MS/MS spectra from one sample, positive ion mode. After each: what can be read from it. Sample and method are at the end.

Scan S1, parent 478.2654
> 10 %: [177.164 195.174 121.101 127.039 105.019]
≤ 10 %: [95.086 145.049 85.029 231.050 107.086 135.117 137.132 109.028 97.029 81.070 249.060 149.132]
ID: Ion C22H40NO10+, likely [M+NH4]+ of C22H36O10; structure open. Observed at 5.4 min.
Peak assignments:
- 85.029 C4H5O2+
- 95.086 C7H11+
- 97.029 C5H5O2+
- 105.019 C3H5O4+
- 107.086 C8H11+
- 109.028 C6H5O2+
- 121.101 C9H13+
- 127.039 C6H7O3+
- 135.117 C10H15+
- 137.132 C10H17+
- 145.049 C6H9O4+
- 177.164 C13H21+
- 195.174 C13H23O+
- 231.050 C9H11O7+

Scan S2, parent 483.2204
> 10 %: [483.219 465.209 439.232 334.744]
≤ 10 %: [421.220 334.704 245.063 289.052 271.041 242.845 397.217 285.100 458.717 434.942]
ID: Ion C22H36NaO10+, likely [M+Na]+ of C22H36O10; structure open. Observed at 5.4 min.
Peak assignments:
- 245.063 C8H14NaO7+
- 421.220 C21H34NaO7+ (CH2O3 lost)
- 439.232 C21H36NaO8+ (CO2 lost)
- 465.209 C22H34NaO9+ (H2O lost)
- 483.219 C22H36NaO10+ precursor

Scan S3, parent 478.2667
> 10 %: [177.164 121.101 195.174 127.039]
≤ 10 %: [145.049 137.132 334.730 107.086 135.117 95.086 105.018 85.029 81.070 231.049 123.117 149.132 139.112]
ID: Ion C22H40NO10+, likely [M+NH4]+ of C22H36O10; structure open. Observed at 5.4 min.
Peak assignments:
- 81.070 C6H9+
- 85.029 C4H5O2+
- 95.086 C7H11+
- 105.018 C3H5O4+
- 107.086 C8H11+
- 121.101 C9H13+
- 127.039 C6H7O3+
- 135.117 C10H15+
- 137.132 C10H17+
- 145.049 C6H9O4+
- 177.164 C13H21+
- 195.174 C13H23O+
- 231.049 C9H11O7+

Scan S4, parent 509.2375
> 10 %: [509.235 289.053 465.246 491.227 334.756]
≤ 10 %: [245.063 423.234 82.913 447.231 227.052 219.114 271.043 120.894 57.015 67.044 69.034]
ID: Ion C24H38NaO10+, likely [M+Na]+ of C24H38O10; structure open. Observed at 5.5 min.
Peak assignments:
- 69.034 C4H5O+
- 227.052 C8H12NaO6+
- 245.063 C8H14NaO7+
- 271.043 C9H12NaO8+
- 289.053 C9H14NaO9+
- 423.234 C21H36NaO7+ (C3H2O3 lost)
- 465.246 C23H38NaO8+ (CO2 lost)
- 491.227 C24H36NaO9+ (H2O lost)
- 509.235 C24H38NaO10+ precursor

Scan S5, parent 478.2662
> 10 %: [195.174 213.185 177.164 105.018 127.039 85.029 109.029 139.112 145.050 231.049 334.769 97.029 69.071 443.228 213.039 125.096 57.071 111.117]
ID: Ion C22H40NO10+, likely [M+NH4]+ of C22H36O10; structure open. Observed at 5.5 min.
Peak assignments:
- 57.071 C4H9+
- 69.071 C5H9+
- 85.029 C4H5O2+
- 97.029 C5H5O2+
- 105.018 C3H5O4+
- 109.029 C6H5O2+
- 111.117 C8H15+
- 125.096 C8H13O+
- 127.039 C6H7O3+
- 139.112 C9H15O+
- 145.050 C6H9O4+
- 177.164 C13H21+
- 195.174 C13H23O+
- 213.039 C9H9O6+
- 213.185 C13H25O2+
- 231.049 C9H11O7+
- 443.228 C22H35O9+ (H2O + NH3 lost)

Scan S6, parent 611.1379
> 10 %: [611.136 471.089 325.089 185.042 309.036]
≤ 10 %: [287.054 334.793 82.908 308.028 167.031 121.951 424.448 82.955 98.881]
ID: Ion C28H28NaO14+, likely [M+Na]+ of C28H28O14; structure open. Observed at 5.6 min.
Peak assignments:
- 167.031 C6H8NaO4+
- 185.042 C6H10NaO5+
- 309.036 C15H10NaO6+
- 325.089 C13H18NaO8+
- 471.089 C21H20NaO11+
- 611.136 C28H28NaO14+ precursor

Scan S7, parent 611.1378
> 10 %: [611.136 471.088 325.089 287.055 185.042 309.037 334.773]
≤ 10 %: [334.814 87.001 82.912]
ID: Ion C28H28NaO14+, likely [M+Na]+ of C28H28O14; structure open. Observed at 5.6 min.
Peak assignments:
- 185.042 C6H10NaO5+
- 287.055 C15H11O6+
- 309.037 C15H10NaO6+
- 325.089 C13H18NaO8+
- 471.088 C21H20NaO11+
- 611.136 C28H28NaO14+ precursor

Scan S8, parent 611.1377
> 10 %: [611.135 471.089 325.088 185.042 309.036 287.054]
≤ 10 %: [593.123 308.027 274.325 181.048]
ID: Ion C28H28NaO14+, likely [M+Na]+ of C28H28O14; structure open. Observed at 5.6 min.
Peak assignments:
- 185.042 C6H10NaO5+
- 309.036 C15H10NaO6+
- 325.088 C13H18NaO8+
- 471.089 C21H20NaO11+
- 611.135 C28H28NaO14+ precursor

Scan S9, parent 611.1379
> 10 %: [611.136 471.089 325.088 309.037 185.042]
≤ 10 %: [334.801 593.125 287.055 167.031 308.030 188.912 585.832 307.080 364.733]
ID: Ion C28H28NaO14+, likely [M+Na]+ of C28H28O14; structure open. Observed at 5.7 min.
Peak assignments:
- 167.031 C6H8NaO4+
- 185.042 C6H10NaO5+
- 287.055 C15H11O6+
- 309.037 C15H10NaO6+
- 325.088 C13H18NaO8+
- 471.089 C21H20NaO11+
- 593.125 C28H26NaO13+ (H2O lost)
- 611.136 C28H28NaO14+ precursor

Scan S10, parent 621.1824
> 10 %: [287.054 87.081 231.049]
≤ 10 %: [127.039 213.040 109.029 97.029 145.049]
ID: Tentative composition C29H33O15+. Observed at 5.7 min.
Peak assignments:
- 87.081 C5H11O+
- 109.029 C6H5O2+
- 127.039 C6H7O3+
- 213.040 C9H9O6+
- 231.049 C9H11O7+
- 287.054 C15H11O6+

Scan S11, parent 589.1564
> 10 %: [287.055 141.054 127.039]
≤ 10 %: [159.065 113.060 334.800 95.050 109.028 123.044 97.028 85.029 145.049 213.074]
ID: Ion C28H29O14+, likely [M+H]+ of C28H28O14; structure open. Observed at 5.7 min.
Peak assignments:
- 95.050 C6H7O+
- 109.028 C6H5O2+
- 113.060 C6H9O2+
- 123.044 C7H7O2+
- 127.039 C6H7O3+
- 141.054 C7H9O3+
- 159.065 C7H11O4+
- 287.055 C15H11O6+

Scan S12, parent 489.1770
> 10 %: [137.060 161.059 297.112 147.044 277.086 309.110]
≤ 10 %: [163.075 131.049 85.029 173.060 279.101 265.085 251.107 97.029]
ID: Ion formula C25H29O10+; adduct and structure open. Observed at 5.9 min.
Peak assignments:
- 85.029 C4H5O2+
- 131.049 C9H7O+
- 137.060 C8H9O2+
- 147.044 C9H7O2+
- 161.059 C10H9O2+
- 163.075 C10H11O2+
- 173.060 C11H9O2+
- 265.085 C17H13O3+
- 277.086 C18H13O3+
- 279.101 C18H15O3+
- 297.112 C18H17O4+

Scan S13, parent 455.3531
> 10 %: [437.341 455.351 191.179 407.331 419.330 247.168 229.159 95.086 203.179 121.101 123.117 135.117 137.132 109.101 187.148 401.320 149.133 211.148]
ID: Ion formula C30H47O3+; adduct and structure open. Observed at 6.0 min.
Peak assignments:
- 95.086 C7H11+
- 109.101 C8H13+
- 121.101 C9H13+
- 123.117 C9H15+
- 135.117 C10H15+
- 137.132 C10H17+
- 149.133 C11H17+
- 187.148 C14H19+
- 191.179 C14H23+
- 203.179 C15H23+
- 211.148 C16H19+
- 229.159 C16H21O+
- 247.168 C16H23O2+
- 401.320 C30H41+ (3 H2O lost)
- 407.331 C29H43O+ (CH4O2 lost)
- 419.330 C30H43O+ (2 H2O lost)
- 437.341 C30H45O2+ (H2O lost)
- 455.351 C30H47O3+ precursor

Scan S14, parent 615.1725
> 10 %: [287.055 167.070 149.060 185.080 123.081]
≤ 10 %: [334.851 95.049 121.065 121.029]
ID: Ion C30H31O14+, likely [M+H]+ of C30H30O14; structure open. Observed at 6.0 min.
Peak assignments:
- 95.049 C6H7O+
- 121.065 C8H9O+
- 123.081 C8H11O+
- 149.060 C9H9O2+
- 167.070 C9H11O3+
- 185.080 C9H13O4+
- 287.055 C15H11O6+

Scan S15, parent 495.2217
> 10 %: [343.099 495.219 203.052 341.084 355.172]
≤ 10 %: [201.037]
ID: Unassigned. Observed at 6.1 min.

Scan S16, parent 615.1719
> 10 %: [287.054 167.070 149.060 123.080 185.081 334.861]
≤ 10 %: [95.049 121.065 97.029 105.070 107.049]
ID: Ion C30H31O14+, likely [M+H]+ of C30H30O14; structure open. Observed at 6.1 min.
Peak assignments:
- 95.049 C6H7O+
- 121.065 C8H9O+
- 123.080 C8H11O+
- 149.060 C9H9O2+
- 167.070 C9H11O3+
- 185.081 C9H13O4+
- 287.054 C15H11O6+

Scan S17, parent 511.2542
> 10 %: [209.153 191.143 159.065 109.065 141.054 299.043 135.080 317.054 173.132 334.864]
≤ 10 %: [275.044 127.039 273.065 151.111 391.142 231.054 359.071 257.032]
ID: Ion formula C26H39O10+; adduct and structure open. Observed at 6.1 min.
Peak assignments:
- 109.065 C7H9O+
- 127.039 C6H7O3+
- 135.080 C9H11O+
- 141.054 C7H9O3+
- 151.111 C10H15O+
- 159.065 C7H11O4+
- 173.132 C13H17+
- 191.143 C13H19O+
- 209.153 C13H21O2+

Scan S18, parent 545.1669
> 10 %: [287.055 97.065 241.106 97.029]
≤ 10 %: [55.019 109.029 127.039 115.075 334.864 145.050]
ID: Ion C27H29O12+, likely [M+H]+ of C27H28O12; structure open. Observed at 6.2 min.
Possible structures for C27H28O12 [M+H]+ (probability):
- 13% CCCC=CC(=O)OCC1OC(Oc2c(-c3ccc(O)cc3)oc3cc(O)cc(O)c3c2=O)C(O)C(O)C1O (in silico)
- 87% something else
Peak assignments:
- 55.019 C3H3O+
- 97.029 C5H5O2+
- 97.065 C6H9O+
- 109.029 C6H5O2+
- 115.075 C6H11O2+
- 127.039 C6H7O3+
- 145.050 C6H9O4+
- 241.106 C12H17O5+
- 287.055 C15H11O6+

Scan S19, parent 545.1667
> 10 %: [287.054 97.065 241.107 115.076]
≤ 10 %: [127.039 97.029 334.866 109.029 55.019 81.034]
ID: Ion C27H29O12+, likely [M+H]+ of C27H28O12; structure open. Observed at 6.2 min.
Possible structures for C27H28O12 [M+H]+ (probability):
- 13% CCCC=CC(=O)OCC1OC(Oc2c(-c3ccc(O)cc3)oc3cc(O)cc(O)c3c2=O)C(O)C(O)C1O (in silico)
- 87% something else
Peak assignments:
- 55.019 C3H3O+
- 81.034 C5H5O+
- 97.029 C5H5O2+
- 97.065 C6H9O+
- 109.029 C6H5O2+
- 115.076 C6H11O2+
- 127.039 C6H7O3+
- 241.107 C12H17O5+
- 287.054 C15H11O6+

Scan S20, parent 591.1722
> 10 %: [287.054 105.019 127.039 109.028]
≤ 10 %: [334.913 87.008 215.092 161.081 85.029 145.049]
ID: Ion C28H31O14+, likely [M+H]+ of C28H30O14; structure open. Observed at 6.2 min.
Possible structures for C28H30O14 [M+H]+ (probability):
- 15% CCCCOC(=O)CC(=O)OCC1OC(Oc2c(-c3ccc(O)cc3)oc3cc(O)cc(O)c3c2=O)C(O)C(O)C1O (in silico)
- 85% something else
Peak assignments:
- 85.029 C4H5O2+
- 87.008 C3H3O3+
- 105.019 C3H5O4+
- 109.028 C6H5O2+
- 127.039 C6H7O3+
- 145.049 C6H9O4+
- 161.081 C7H13O4+
- 215.092 C10H15O5+
- 287.054 C15H11O6+

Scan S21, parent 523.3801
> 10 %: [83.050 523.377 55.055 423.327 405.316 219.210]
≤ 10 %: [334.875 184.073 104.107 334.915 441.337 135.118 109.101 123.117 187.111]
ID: Ion formula C34H51O4+; adduct and structure open. Observed at 6.3 min.
Peak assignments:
- 55.055 C4H7+
- 83.050 C5H7O+
- 109.101 C8H13+
- 135.118 C10H15+
- 219.210 C16H27+
- 405.316 C29H41O+
- 423.327 C29H43O2+
- 441.337 C29H45O3+ (C5H6O lost)
- 523.377 C34H51O4+ precursor

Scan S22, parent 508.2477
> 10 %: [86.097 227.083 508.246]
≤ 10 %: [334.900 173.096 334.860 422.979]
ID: No annotation. Observed at 6.3 min.

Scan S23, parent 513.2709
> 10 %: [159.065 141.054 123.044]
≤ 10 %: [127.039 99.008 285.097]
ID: Ion formula C26H41O10+; adduct and structure open. Observed at 6.3 min.
Peak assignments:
- 99.008 C4H3O3+
- 123.044 C7H7O2+
- 127.039 C6H7O3+
- 141.054 C7H9O3+
- 159.065 C7H11O4+
- 285.097 C13H17O7+

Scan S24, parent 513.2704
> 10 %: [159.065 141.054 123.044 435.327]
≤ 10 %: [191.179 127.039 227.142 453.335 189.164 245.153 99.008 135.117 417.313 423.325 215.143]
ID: Ion formula C26H41O10+; adduct and structure open. Observed at 6.4 min.
Peak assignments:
- 99.008 C4H3O3+
- 123.044 C7H7O2+
- 127.039 C6H7O3+
- 141.054 C7H9O3+
- 159.065 C7H11O4+
- 189.164 C14H21+
- 191.179 C14H23+
- 227.142 C16H19O+
- 245.153 C16H21O2+

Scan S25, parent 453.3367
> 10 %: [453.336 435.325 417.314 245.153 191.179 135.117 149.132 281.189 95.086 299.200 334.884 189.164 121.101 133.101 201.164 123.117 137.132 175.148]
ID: Ion formula C30H45O3+; adduct and structure open. Observed at 6.4 min.
Peak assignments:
- 95.086 C7H11+
- 121.101 C9H13+
- 123.117 C9H15+
- 133.101 C10H13+
- 135.117 C10H15+
- 137.132 C10H17+
- 149.132 C11H17+
- 175.148 C13H19+
- 189.164 C14H21+
- 191.179 C14H23+
- 201.164 C15H21+
- 245.153 C16H21O2+
- 281.189 C20H25O+
- 299.200 C20H27O2+
- 417.314 C30H41O+ (2 H2O lost)
- 435.325 C30H43O2+ (H2O lost)
- 453.336 C30H45O3+ precursor

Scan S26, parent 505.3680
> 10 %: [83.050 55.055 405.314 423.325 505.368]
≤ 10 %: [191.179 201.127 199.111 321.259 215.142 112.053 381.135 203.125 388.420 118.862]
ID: Ion formula C34H49O3+; adduct and structure open. Another ion of the same compound would help confirm this. Observed at 6.4 min.
Peak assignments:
- 55.055 C4H7+
- 83.050 C5H7O+
- 191.179 C14H23+
- 199.111 C14H15O+
- 201.127 C14H17O+
- 215.142 C15H19O+
- 321.259 C24H33+
- 405.314 C29H41O+
- 423.325 C29H43O2+ (C5H6O lost)
- 505.368 C34H49O3+ precursor

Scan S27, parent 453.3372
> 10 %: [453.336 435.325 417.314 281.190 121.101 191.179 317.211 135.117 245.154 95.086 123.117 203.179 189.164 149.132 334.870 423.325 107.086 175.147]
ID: Ion formula C30H45O3+; adduct and structure open. Observed at 6.4 min.
Peak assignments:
- 95.086 C7H11+
- 107.086 C8H11+
- 121.101 C9H13+
- 123.117 C9H15+
- 135.117 C10H15+
- 149.132 C11H17+
- 175.147 C13H19+
- 189.164 C14H21+
- 191.179 C14H23+
- 203.179 C15H23+
- 245.154 C16H21O2+
- 281.190 C20H25O+
- 317.211 C20H29O3+
- 417.314 C30H41O+ (2 H2O lost)
- 423.325 C29H43O2+ (CH2O lost)
- 435.325 C30H43O2+ (H2O lost)
- 453.336 C30H45O3+ precursor

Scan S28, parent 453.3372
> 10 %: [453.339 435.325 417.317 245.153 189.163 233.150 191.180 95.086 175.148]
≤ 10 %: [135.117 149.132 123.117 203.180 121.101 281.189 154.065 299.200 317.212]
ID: Ion formula C30H45O3+; adduct and structure open. Observed at 6.5 min.
Peak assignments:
- 95.086 C7H11+
- 121.101 C9H13+
- 123.117 C9H15+
- 135.117 C10H15+
- 149.132 C11H17+
- 175.148 C13H19+
- 191.180 C14H23+
- 203.180 C15H23+
- 245.153 C16H21O2+
- 299.200 C20H27O2+
- 317.212 C20H29O3+
- 417.317 C30H41O+ (2 H2O lost)
- 435.325 C30H43O2+ (H2O lost)
- 453.339 C30H45O3+ precursor

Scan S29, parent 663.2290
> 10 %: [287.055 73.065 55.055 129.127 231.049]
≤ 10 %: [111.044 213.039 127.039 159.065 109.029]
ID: Ion formula C32H39O15+; adduct and structure open. Observed at 6.5 min.
Peak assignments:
- 55.055 C4H7+
- 73.065 C4H9O+
- 111.044 C6H7O2+
- 127.039 C6H7O3+
- 129.127 C8H17O+
- 159.065 C7H11O4+
- 213.039 C9H9O6+
- 231.049 C9H11O7+
- 287.055 C15H11O6+

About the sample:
Species: Eryngium yuccifolium
MS platform: Orbitrap Fusion
Setting: botanical garden, adult live plants
Material: flower
Data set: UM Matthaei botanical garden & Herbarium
